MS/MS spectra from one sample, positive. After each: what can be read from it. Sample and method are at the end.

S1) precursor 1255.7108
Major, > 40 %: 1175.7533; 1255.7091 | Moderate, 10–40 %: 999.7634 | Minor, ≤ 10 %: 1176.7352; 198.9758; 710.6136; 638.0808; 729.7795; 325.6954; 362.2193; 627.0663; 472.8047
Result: No annotation. Observed at 1217 s.

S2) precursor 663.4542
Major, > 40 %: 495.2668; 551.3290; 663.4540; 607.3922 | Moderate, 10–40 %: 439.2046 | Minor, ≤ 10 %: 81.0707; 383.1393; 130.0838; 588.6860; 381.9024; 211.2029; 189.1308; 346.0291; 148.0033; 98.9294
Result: Tris(2,4-di-tert-butylphenyl)phosphate, C42H63O4P, [M+H]+, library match (level 2). SMILES CC(C)(C)c1ccc(OP(=O)(Oc2ccc(C(C)(C)C)cc2C(C)(C)C)Oc2ccc(C(C)(C)C)cc2C(C)(C)C)c(C(C)(C)C)c1 Isomers are not excluded. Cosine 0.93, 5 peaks. Observed at 1243 s.
Annotated peaks: 663.4540 precursor | 607.3922 C38H56O4P+ (loss of C4H8) | 495.2668 C30H40O4P+ (loss of C12H24) | 439.2046 C26H32O4P+

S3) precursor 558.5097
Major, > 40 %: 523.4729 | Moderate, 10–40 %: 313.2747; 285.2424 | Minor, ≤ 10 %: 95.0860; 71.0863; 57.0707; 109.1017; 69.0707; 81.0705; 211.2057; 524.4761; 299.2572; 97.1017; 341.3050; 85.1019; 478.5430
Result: Level 3: DG 14:0_16:0 | C33H64O5 | [M+NH4]+. Observed at 1256 s.
Annotated peaks: 313.2747 C19H37O3+ | 109.1017 C8H13+ | 95.0860 C7H11+ | 71.0863 C5H11+ | 57.0707 C4H9+

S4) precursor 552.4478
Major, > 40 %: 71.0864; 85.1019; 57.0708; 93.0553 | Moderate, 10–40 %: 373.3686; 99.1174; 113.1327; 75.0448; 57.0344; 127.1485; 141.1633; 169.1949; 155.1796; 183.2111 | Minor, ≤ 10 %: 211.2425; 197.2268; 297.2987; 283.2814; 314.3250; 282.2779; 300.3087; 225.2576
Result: [M+NH4]+ of MGMG O-20:0, C29H58O8. Observed at 1247 s.
Annotated peaks: 373.3686 C23H49O3+ (loss of C6H13NO5) | 211.2425 C15H31+ | 197.2268 C14H29+ | 183.2111 C13H27+ | 169.1949 C12H25+ | 155.1796 C11H23+ | 127.1485 C9H19+ | 113.1327 C8H17+ | 99.1174 C7H15+ | 93.0553 C3H9O3+ | 85.1019 C6H13+ | 75.0448 C3H7O2+ | 71.0864 C5H11+ | 57.0708 C4H9+ | 57.0344 C3H5O+

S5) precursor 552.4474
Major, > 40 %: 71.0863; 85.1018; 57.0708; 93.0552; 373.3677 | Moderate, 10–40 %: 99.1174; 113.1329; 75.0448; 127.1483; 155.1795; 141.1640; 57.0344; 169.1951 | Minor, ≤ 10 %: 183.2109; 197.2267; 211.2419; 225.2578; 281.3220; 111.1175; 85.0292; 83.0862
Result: [M+NH4]+ of MGMG O-20:0, C29H58O8. Observed at 1254 s.
Annotated peaks: 225.2578 C16H33+ | 197.2267 C14H29+ | 183.2109 C13H27+ | 169.1951 C12H25+ | 155.1795 C11H23+ | 141.1640 C10H21+ | 127.1483 C9H19+ | 113.1329 C8H17+ | 99.1174 C7H15+ | 93.0552 C3H9O3+ | 85.1018 C6H13+ | 75.0448 C3H7O2+ | 71.0863 C5H11+ | 57.0708 C4H9+ | 57.0344 C3H5O+

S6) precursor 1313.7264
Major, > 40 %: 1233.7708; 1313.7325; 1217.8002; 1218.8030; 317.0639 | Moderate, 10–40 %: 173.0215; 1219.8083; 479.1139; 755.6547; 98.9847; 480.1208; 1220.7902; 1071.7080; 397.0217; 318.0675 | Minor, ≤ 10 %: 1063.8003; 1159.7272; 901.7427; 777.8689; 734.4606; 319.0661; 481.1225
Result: No annotation. Observed at 1271 s.

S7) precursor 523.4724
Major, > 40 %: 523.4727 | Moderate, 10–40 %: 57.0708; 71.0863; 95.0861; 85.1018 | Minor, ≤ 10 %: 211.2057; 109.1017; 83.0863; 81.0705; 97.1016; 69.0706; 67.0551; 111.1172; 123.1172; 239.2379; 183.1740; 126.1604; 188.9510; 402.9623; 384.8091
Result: Ion C33H63O4+, likely [M+H-H2O]+ of C33H64O5; structure open. Likely class: Glycerolipids. Observed at 1254 s.
Annotated peaks: 523.4727 precursor | 239.2379 C16H31O+ | 211.2057 C14H27O+ | 123.1172 C9H15+ | 111.1172 C8H15+ | 109.1017 C8H13+ | 97.1016 C7H13+ | 95.0861 C7H11+ | 85.1018 C6H13+ | 83.0863 C6H11+ | 81.0705 C6H9+ | 71.0863 C5H11+ | 69.0706 C5H9+ | 67.0551 C5H7+ | 57.0708 C4H9+

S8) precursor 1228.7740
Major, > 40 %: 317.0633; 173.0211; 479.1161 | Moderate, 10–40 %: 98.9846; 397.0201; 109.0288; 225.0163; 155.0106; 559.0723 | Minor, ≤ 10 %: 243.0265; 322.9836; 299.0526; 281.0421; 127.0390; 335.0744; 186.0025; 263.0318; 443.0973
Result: No annotation. Observed at 1230 s.

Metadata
Sample origin: Halapricum desulfurican
Acquired on: Q Exactive
Material: archaeal cells, intact polar lipids
Strain: HSR12-1
Study: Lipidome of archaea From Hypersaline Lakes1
Tags: hypersaline lakes, lipids, archaea, sulfur-respiring haloarchaea
